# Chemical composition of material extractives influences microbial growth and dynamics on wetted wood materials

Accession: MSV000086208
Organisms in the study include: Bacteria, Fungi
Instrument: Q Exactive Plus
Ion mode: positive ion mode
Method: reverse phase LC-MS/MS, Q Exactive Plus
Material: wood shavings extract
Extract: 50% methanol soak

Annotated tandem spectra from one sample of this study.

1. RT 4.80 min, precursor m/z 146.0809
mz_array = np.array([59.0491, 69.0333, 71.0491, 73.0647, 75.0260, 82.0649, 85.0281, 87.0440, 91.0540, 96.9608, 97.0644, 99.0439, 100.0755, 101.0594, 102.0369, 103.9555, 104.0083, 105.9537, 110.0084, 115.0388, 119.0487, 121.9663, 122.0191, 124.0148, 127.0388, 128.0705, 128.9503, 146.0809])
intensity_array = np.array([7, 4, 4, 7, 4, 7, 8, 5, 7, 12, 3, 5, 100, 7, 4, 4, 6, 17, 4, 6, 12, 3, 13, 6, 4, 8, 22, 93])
label = ["C3H7O+ (loss of C3H5NO2)", "C4H5O+ (loss of C2H7NO2)", "", "C4H9O+ (loss of C2H3NO2)", "", "C5H8N+ (loss of CH2O2 + H2O)", "C4H5O2+ (loss of C2H7NO)", "C4H7O2+ (loss of C2H5NO)", "", "", "", "C5H7O2+ (loss of CH5NO)", "C5H10NO+ (loss of CH2O2)", "C5H9O2+ (loss of CH3NO)", "", "", "", "", "", "C5H7O3+ (loss of CH5N)", "", "", "", "", "", "C6H10NO2+ (loss of H2O)", "", "precursor"]
-> Likely formula C6H11NO3 ([M+H]+, ion C6H12NO3+). Class: Carboxylic acids and derivatives.
Ranked candidates for C6H11NO3 [M+H]+: 0.04 CN1CC(O)CC1C(=O)O; 0.04 O=C(O)C1CCC(O)CN1; 0.03 O=C(O)C1CC(O)CCN1; 0.89 not listed

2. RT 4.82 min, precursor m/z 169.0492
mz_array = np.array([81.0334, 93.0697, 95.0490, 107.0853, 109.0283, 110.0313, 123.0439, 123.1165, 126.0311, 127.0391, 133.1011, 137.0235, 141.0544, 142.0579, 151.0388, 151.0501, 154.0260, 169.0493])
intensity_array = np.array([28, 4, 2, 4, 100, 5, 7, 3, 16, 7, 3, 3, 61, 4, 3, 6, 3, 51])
label = ["C5H5O+ (loss of C3H4O3)", "", "", "", "C6H5O2+ (loss of C2H4O2)", "", "C7H7O2+ (loss of CH2O2)", "", "", "C6H7O3+ (loss of C2H2O)", "", "", "C7H9O3+ (loss of CO)", "", "", "", "", "precursor"]
-> Likely formula C8H8O4 ([M+H]+, ion C8H9O4+).
Ranked candidates for C8H8O4 [M+H]+: 0.16 2,6-Dimethoxyquinone, COC1=CC(=O)C=C(OC)C1=O; 0.10 2,5-Dimethoxy-1,4-benzoquinone, COC1=CC(=O)C(OC)=CC1=O; 0.04 4,5-dimethoxycyclohexa-3,5-diene-1,2-dione, COC1=CC(=O)C(=O)C=C1OC; 0.04 3,5-dimethoxycyclohexa-3,5-diene-1,2-dione, COC1=CC(=O)C(=O)C(OC)=C1; 0.66 not listed

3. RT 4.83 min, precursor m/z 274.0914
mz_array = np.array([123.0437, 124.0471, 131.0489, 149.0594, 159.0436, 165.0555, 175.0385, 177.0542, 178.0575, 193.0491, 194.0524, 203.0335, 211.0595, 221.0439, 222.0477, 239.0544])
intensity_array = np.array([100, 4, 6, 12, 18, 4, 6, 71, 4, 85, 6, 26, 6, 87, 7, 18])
label = ["C7H7O2+", "", "C9H7O+", "C9H9O2+", "C10H7O2+", "", "C10H7O3+ (loss of CH9NO4)", "C10H9O3+ (loss of CH7NO4)", "", "C10H9O4+ (loss of CH7NO3)", "", "C11H7O4+ (loss of H9NO3)", "C10H11O5+ (loss of CH5NO2)", "C11H9O5+ (loss of 2 H2O + NH3)", "", "C11H11O6+ (loss of H2O + NH3)"]
-> Likely formula C11H12O7 ([M+NH4]+, ion C11H16NO7+).
Ranked candidates for C11H12O7 [M+NH4]+: 0.23 2-[(3,4-dihydroxyphenyl)methyl]-2-hydroxybutanedioic acid, O=C(O)CC(O)(Cc1ccc(O)c(O)c1)C(=O)O; 0.77 not listed

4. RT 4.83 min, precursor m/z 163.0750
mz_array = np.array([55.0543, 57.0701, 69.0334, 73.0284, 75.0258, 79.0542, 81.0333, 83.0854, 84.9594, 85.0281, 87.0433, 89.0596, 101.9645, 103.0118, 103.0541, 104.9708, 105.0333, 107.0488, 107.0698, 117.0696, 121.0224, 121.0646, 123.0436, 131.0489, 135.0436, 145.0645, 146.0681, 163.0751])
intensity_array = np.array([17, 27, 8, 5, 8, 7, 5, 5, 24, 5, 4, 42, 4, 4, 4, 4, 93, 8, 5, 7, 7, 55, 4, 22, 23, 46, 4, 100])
label = ["C4H7+", "", "C4H5O+ (loss of C6H6O)", "C3H5O2+ (loss of C7H6)", "", "C6H7+ (loss of C4H4O2)", "C5H5O+ (loss of C5H6O)", "", "", "C4H5O2+ (loss of C6H6)", "", "", "", "", "C8H7+ (loss of C2H4O2)", "", "C7H5O+ (loss of C3H6O)", "C7H7O+ (loss of C3H4O)", "", "C9H9+ (loss of CH2O2)", "", "C8H9O+ (loss of C2H2O)", "", "C9H7O+ (loss of CH4O)", "C8H7O2+ (loss of C2H4)", "C10H9O+ (loss of H2O)", "", "precursor"]
-> Likely formula C10H10O2 ([M+H]+, ion C10H11O2+).
Ranked candidates for C10H10O2 [M+H]+: 0.35 Benzoylacetone, CC(=O)CC(=O)c1ccccc1; 0.04 3-methoxy-2,3-dihydroinden-1-one, COC1CC(=O)c2ccccc21; 0.61 not listed

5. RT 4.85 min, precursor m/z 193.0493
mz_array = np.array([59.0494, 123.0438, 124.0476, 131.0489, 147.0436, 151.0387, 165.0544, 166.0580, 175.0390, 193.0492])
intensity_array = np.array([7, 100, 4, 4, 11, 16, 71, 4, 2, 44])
label = ["", "C7H7O2+ (loss of C3H2O2)", "", "", "C9H7O2+ (loss of CH2O2)", "C8H7O3+ (loss of C2H2O)", "C9H9O3+ (loss of CO)", "", "", "precursor"]
-> Ion formula C10H9O4+; adduct and structure open.

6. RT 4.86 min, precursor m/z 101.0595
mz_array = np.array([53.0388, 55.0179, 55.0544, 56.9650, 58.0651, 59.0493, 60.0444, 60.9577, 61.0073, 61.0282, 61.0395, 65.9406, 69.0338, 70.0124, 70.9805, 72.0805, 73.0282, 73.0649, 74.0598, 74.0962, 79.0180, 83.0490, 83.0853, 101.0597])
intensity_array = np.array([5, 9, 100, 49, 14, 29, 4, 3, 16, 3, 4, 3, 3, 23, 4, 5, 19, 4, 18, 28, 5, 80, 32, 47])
label = ["C4H5+ (loss of CH4O2)", "C3H3O+ (loss of C2H6O)", "C4H7+ (loss of CH2O2)", "", "", "C3H7O+ (loss of C2H2O)", "", "", "", "", "", "", "", "", "", "", "C3H5O2+ (loss of C2H4)", "", "", "", "", "C5H7O+ (loss of H2O)", "", "precursor"]
-> Likely formula C5H8O2 ([M+H]+, ion C5H9O2+).
Ranked candidates for C5H8O2 [M+H]+: 0.25 Acetylacetone, CC(=O)CC(C)=O; 0.11 4-Oxopentanal, CC(=O)CCC=O; 0.07 Glutaraldehyde, O=CCCCC=O; 0.06 5-valerolactone, O=C1CCCCO1; 0.51 not listed

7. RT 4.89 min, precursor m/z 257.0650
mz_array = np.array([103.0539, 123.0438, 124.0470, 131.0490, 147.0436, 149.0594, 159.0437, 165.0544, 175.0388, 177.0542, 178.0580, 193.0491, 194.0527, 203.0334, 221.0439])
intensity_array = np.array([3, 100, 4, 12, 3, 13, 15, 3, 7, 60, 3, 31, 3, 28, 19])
label = ["", "C7H7O2+", "", "C9H7O+", "", "C9H9O2+", "C10H7O2+ (loss of CH6O5)", "", "C10H7O3+ (loss of CH6O4)", "C10H9O3+ (loss of CH4O4)", "", "C10H9O4+ (loss of CH2O2 + H2O)", "", "C11H7O4+ (loss of 3 H2O)", "C11H9O5+ (loss of 2 H2O)"]
-> Likely formula C11H12O7 ([M+H]+, ion C11H13O7+).
Ranked candidates for C11H12O7 [M+H]+: 0.23 2-[(3,4-dihydroxyphenyl)methyl]-2-hydroxybutanedioic acid, O=C(O)CC(O)(Cc1ccc(O)c(O)c1)C(=O)O; 0.08 Piscidic Acid, O=C(O)C(O)C(O)(Cc1ccc(O)cc1)C(=O)O; 0.69 not listed

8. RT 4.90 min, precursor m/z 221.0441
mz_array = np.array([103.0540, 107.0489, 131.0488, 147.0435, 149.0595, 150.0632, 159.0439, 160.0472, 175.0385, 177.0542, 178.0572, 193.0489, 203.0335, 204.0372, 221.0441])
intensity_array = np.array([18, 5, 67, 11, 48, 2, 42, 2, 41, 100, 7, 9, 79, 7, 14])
label = ["C8H7+", "C7H7O+", "C9H7O+ (loss of C2H2O4)", "C9H7O2+ (loss of C2H2O3)", "C9H9O2+ (loss of C2O3)", "", "C10H7O2+ (loss of CH2O3)", "", "C10H7O3+ (loss of CH2O2)", "C10H9O3+ (loss of CO2)", "", "C10H9O4+ (loss of CO)", "C11H7O4+ (loss of H2O)", "", "precursor"]
-> Ion formula C11H9O5+; adduct and structure open.
Ranked candidates for C11H8O5 [M+H]+: 0.06 3,5,7-trihydroxynaphthalene-1-carboxylic acid, O=C(O)c1cc(O)cc2c(O)cc(O)cc12; 0.06 7-Hydroxycoumarin-4-acetic acid, O=C(O)Cc1cc(=O)oc2cc(O)ccc12; 0.88 not listed

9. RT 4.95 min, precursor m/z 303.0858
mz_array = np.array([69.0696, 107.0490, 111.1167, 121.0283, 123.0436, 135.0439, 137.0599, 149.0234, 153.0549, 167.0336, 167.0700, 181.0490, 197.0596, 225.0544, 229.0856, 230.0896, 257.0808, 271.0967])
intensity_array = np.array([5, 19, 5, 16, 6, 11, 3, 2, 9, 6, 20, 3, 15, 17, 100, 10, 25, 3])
label = ["C5H9+", "C7H7O+", "", "C7H5O2+", "C7H7O2+", "C8H7O2+", "", "", "C8H9O3+", "C8H7O4+", "C9H11O3+", "", "C13H9O2+", "C14H9O3+ (loss of C2H6O3)", "C14H13O3+ (loss of C2H2O3)", "", "C15H13O4+ (loss of CH2O2)", ""]
-> Likely formula C16H14O6 ([M+H]+, ion C16H15O6+).

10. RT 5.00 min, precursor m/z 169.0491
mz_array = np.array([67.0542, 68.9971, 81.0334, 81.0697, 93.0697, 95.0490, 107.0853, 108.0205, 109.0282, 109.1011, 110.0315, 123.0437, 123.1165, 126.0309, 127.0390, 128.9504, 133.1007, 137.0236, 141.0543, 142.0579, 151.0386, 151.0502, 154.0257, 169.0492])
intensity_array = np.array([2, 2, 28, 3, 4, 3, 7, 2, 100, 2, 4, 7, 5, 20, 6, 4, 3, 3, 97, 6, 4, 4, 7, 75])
label = ["", "", "C5H5O+ (loss of C3H4O3)", "", "", "", "", "", "C6H5O2+ (loss of C2H4O2)", "", "", "C7H7O2+ (loss of CH2O2)", "", "", "C6H7O3+ (loss of C2H2O)", "", "", "", "C7H9O3+ (loss of CO)", "", "", "", "", "precursor"]
-> Likely formula C8H8O4 ([M+H]+, ion C8H9O4+).
Ranked candidates for C8H8O4 [M+H]+: 0.16 2,6-Dimethoxyquinone, COC1=CC(=O)C=C(OC)C1=O; 0.10 2,5-Dimethoxy-1,4-benzoquinone, COC1=CC(=O)C(OC)=CC1=O; 0.04 4,5-dimethoxycyclohexa-3,5-diene-1,2-dione, COC1=CC(=O)C(=O)C=C1OC; 0.04 3,5-dimethoxycyclohexa-3,5-diene-1,2-dione, COC1=CC(=O)C(=O)C(OC)=C1; 0.66 not listed

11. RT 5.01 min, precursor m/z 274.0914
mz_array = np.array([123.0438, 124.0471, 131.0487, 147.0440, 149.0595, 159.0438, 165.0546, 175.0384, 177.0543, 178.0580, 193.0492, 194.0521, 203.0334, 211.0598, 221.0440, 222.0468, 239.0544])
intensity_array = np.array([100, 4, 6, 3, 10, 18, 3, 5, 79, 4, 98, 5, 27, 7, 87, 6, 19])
label = ["C7H7O2+", "", "C9H7O+", "", "C9H9O2+", "C10H7O2+", "", "C10H7O3+ (loss of CH9NO4)", "C10H9O3+ (loss of CH7NO4)", "", "C10H9O4+ (loss of CH7NO3)", "", "C11H7O4+ (loss of H9NO3)", "C10H11O5+ (loss of CH5NO2)", "C11H9O5+ (loss of 2 H2O + NH3)", "", "C11H11O6+ (loss of H2O + NH3)"]
-> Likely formula C11H12O7 ([M+NH4]+, ion C11H16NO7+).
Ranked candidates for C11H12O7 [M+NH4]+: 0.23 2-[(3,4-dihydroxyphenyl)methyl]-2-hydroxybutanedioic acid, O=C(O)CC(O)(Cc1ccc(O)c(O)c1)C(=O)O; 0.77 not listed

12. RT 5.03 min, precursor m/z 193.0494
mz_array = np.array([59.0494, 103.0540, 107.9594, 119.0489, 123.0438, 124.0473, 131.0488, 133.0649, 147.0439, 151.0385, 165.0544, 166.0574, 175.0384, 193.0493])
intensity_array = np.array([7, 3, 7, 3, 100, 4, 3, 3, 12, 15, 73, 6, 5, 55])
label = ["", "", "", "", "C7H7O2+ (loss of C3H2O2)", "", "", "", "C9H7O2+ (loss of CH2O2)", "C8H7O3+ (loss of C2H2O)", "C9H9O3+ (loss of CO)", "", "C10H7O3+ (loss of H2O)", "precursor"]
-> Ion formula C10H9O4+; adduct and structure open.

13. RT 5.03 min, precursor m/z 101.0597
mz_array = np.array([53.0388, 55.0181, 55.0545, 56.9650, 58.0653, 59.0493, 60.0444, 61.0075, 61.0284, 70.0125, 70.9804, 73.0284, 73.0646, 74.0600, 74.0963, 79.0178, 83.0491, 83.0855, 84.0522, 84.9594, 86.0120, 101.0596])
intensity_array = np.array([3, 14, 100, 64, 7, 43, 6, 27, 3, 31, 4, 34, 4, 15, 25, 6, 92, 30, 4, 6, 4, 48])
label = ["", "C3H3O+ (loss of C2H6O)", "C4H7+ (loss of CH2O2)", "", "", "C3H7O+ (loss of C2H2O)", "", "", "", "", "", "C3H5O2+ (loss of C2H4)", "C4H9O+ (loss of CO)", "", "", "", "C5H7O+ (loss of H2O)", "", "", "", "", "precursor"]
-> Likely formula C5H8O2 ([M+H]+, ion C5H9O2+).
Ranked candidates for C5H8O2 [M+H]+: 0.35 Acetylacetone, CC(=O)CC(C)=O; 0.10 4-Oxopentanal, CC(=O)CCC=O; 0.09 Glutaraldehyde, O=CCCCC=O; 0.46 not listed

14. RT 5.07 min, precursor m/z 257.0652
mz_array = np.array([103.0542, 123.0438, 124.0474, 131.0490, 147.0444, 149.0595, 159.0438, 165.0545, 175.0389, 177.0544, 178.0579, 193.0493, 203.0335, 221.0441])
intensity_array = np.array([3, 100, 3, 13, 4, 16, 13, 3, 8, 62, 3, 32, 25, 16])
label = ["", "C7H7O2+", "", "C9H7O+", "C9H7O2+", "C9H9O2+", "C10H7O2+ (loss of CH6O5)", "", "C10H7O3+ (loss of CH6O4)", "C10H9O3+ (loss of CH4O4)", "", "C10H9O4+ (loss of CH2O2 + H2O)", "C11H7O4+ (loss of 3 H2O)", "C11H9O5+ (loss of 2 H2O)"]
-> Likely formula C11H12O7 ([M+H]+, ion C11H13O7+).
Ranked candidates for C11H12O7 [M+H]+: 0.23 2-[(3,4-dihydroxyphenyl)methyl]-2-hydroxybutanedioic acid, O=C(O)CC(O)(Cc1ccc(O)c(O)c1)C(=O)O; 0.08 Piscidic Acid, O=C(O)C(O)C(O)(Cc1ccc(O)cc1)C(=O)O; 0.69 not listed

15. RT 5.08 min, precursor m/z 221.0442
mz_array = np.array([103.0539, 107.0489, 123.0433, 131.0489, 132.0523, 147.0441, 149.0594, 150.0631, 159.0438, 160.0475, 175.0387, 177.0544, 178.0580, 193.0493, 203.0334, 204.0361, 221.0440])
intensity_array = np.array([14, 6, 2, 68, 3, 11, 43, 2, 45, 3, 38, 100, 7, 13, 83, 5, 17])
label = ["C8H7+", "C7H7O+", "", "C9H7O+ (loss of C2H2O4)", "", "C9H7O2+ (loss of C2H2O3)", "C9H9O2+ (loss of C2O3)", "", "C10H7O2+ (loss of CH2O3)", "", "C10H7O3+ (loss of CH2O2)", "C10H9O3+ (loss of CO2)", "", "C10H9O4+ (loss of CO)", "C11H7O4+ (loss of H2O)", "", "precursor"]
-> Ion formula C11H9O5+; adduct and structure open.
Ranked candidates for C11H8O5 [M+H]+: 0.06 3,5,7-trihydroxynaphthalene-1-carboxylic acid, O=C(O)c1cc(O)cc2c(O)cc(O)cc12; 0.06 7-Hydroxycoumarin-4-acetic acid, O=C(O)Cc1cc(=O)oc2cc(O)ccc12; 0.88 not listed

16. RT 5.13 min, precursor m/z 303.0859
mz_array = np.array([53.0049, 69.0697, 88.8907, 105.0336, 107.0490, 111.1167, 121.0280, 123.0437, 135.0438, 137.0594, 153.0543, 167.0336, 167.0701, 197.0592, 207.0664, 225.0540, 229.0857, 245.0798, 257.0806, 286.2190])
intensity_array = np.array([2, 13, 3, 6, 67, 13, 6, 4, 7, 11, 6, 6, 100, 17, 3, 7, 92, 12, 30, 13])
label = ["", "C5H9+", "", "C7H5O+", "C7H7O+", "", "C7H5O2+", "", "C8H7O2+", "C8H9O2+", "C8H9O3+", "C8H7O4+", "C9H11O3+", "C13H9O2+", "", "C14H9O3+ (loss of C2H6O3)", "C14H13O3+ (loss of C2H2O3)", "C14H13O4+ (loss of C2H2O2)", "C15H13O4+ (loss of CH2O2)", ""]
-> Likely formula C16H14O6 ([M+H]+, ion C16H15O6+).

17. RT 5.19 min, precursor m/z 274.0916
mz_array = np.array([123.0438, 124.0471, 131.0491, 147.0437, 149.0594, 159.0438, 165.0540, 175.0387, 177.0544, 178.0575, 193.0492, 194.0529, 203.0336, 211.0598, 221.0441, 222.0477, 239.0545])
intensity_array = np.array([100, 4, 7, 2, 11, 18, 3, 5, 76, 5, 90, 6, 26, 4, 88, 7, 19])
label = ["C7H7O2+", "", "C9H7O+", "", "C9H9O2+", "C10H7O2+", "", "C10H7O3+ (loss of CH9NO4)", "C10H9O3+ (loss of CH7NO4)", "", "C10H9O4+ (loss of CH7NO3)", "", "C11H7O4+ (loss of H9NO3)", "C10H11O5+ (loss of CH5NO2)", "C11H9O5+ (loss of 2 H2O + NH3)", "", "C11H11O6+ (loss of H2O + NH3)"]
-> Likely formula C11H12O7 ([M+NH4]+, ion C11H16NO7+).
Ranked candidates for C11H12O7 [M+NH4]+: 0.23 2-[(3,4-dihydroxyphenyl)methyl]-2-hydroxybutanedioic acid, O=C(O)CC(O)(Cc1ccc(O)c(O)c1)C(=O)O; 0.77 not listed

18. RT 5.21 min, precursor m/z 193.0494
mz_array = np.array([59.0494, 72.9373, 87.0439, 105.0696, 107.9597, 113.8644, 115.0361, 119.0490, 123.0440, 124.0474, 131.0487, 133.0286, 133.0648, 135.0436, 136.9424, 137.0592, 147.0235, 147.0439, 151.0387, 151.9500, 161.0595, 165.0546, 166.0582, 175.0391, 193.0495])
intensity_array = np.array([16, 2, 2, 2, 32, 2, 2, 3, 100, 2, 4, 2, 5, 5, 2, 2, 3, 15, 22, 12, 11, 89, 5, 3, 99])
label = ["", "", "", "", "", "", "", "", "C7H7O2+ (loss of C3H2O2)", "", "C9H7O+ (loss of CH2O3)", "", "", "C8H7O2+ (loss of C2H2O2)", "", "", "", "C9H7O2+ (loss of CH2O2)", "C8H7O3+ (loss of C2H2O)", "", "", "C9H9O3+ (loss of CO)", "", "", "precursor"]
-> Ion formula C10H9O4+; adduct and structure open.

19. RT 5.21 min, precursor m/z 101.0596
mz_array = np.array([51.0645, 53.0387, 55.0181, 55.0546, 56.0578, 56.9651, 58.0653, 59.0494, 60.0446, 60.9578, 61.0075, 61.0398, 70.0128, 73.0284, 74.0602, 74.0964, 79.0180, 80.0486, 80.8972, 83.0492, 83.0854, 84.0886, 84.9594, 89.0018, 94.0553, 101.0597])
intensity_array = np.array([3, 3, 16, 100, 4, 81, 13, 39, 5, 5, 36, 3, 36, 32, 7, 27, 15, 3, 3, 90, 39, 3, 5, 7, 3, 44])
label = ["", "", "C3H3O+ (loss of C2H6O)", "C4H7+ (loss of CH2O2)", "", "", "", "C3H7O+ (loss of C2H2O)", "", "", "", "", "", "C3H5O2+ (loss of C2H4)", "", "", "", "", "", "C5H7O+ (loss of H2O)", "", "", "", "", "", "precursor"]
-> Likely formula C5H8O2 ([M+H]+, ion C5H9O2+).
Ranked candidates for C5H8O2 [M+H]+: 0.25 Acetylacetone, CC(=O)CC(C)=O; 0.11 4-Oxopentanal, CC(=O)CCC=O; 0.07 Glutaraldehyde, O=CCCCC=O; 0.06 5-valerolactone, O=C1CCCCO1; 0.51 not listed

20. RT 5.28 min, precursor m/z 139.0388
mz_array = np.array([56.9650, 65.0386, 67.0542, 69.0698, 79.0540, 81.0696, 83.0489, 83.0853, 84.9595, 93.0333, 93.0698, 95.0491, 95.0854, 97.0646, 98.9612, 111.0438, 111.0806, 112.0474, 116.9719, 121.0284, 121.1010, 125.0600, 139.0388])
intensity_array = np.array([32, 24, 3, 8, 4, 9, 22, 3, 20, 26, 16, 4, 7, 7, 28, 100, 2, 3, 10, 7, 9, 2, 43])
label = ["", "C5H5+ (loss of C2H2O3)", "", "", "", "", "C5H7O+ (loss of C2O2)", "", "", "C6H5O+ (loss of CH2O2)", "", "C6H7O+ (loss of CO2)", "", "", "", "C6H7O2+ (loss of CO)", "", "", "", "C7H5O2+ (loss of H2O)", "", "", "precursor"]
-> Ion formula C7H7O3+; adduct and structure open.
